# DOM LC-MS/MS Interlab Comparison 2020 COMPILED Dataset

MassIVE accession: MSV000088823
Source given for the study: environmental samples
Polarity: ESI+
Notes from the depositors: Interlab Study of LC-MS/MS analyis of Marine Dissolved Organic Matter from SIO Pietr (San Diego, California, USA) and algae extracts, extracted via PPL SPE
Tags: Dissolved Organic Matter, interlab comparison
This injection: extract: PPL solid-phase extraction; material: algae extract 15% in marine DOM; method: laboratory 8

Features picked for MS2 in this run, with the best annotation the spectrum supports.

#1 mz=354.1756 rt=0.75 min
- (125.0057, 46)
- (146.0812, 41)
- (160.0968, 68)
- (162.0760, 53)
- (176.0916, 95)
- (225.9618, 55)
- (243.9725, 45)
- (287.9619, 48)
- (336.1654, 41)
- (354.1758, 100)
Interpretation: C14H28NO9+; most likely C14H27NO9 as [M+H]+. No structure assigned. Confidence 0.98.
Peak formulas, by exact mass: 354.1758 precursor; 336.1654 C14H26NO8+ (loss of H2O); 176.0916 C7H14NO4+; 162.0760 C6H12NO4+; 160.0968 C7H14NO3+; 146.0812 C6H12NO3+

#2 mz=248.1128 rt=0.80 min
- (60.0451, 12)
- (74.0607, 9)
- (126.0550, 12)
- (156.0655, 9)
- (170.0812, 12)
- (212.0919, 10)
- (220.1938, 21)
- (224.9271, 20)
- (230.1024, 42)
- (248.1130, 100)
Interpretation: The ion is C10H18NO6+. Confidence 0.99.
Peak formulas, by exact mass: 248.1130 precursor; 230.1024 C10H16NO5+ (loss of H2O); 212.0919 C10H14NO4+ (loss of 2 H2O); 170.0812 C8H12NO3+ (loss of C2H6O3); 156.0655 C7H10NO3+ (loss of C3H8O3); 126.0550 C6H8NO2+; 74.0607 C3H8NO+; 60.0451 C2H6NO+

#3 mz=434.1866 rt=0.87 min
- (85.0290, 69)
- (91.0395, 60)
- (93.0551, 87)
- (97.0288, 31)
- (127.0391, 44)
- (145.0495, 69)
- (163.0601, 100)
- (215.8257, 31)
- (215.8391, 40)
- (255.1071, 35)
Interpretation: C15H32NO13+; most likely C15H28O13 as [M+NH4]+. No structure assigned. Confidence 0.96.
Peak formulas, by exact mass: 255.1071 C9H19O8+; 163.0601 C6H11O5+; 145.0495 C6H9O4+; 127.0391 C6H7O3+; 97.0288 C5H5O2+; 93.0551 C3H9O3+; 91.0395 C3H7O3+; 85.0290 C4H5O2+
Ranked candidates for C15H28O13 [M+NH4]+: OCC(O)COC1OC(COC2OC(CO)C(O)C(O)C2O)C(O)C(O)C1O, p=0.09; OCC1OC(OCC(O)COC2OC(CO)C(O)C(O)C2O)C(O)C(O)C1O, p=0.05; 2-(D-glucopyranosyloxy)-3-hydroxypropyl D-galactopyranoside, OCC(COC1OC(CO)C(O)C(O)C1O)OC1OC(CO)C(O)C(O)C1O, p=0.04; not listed, p=0.82
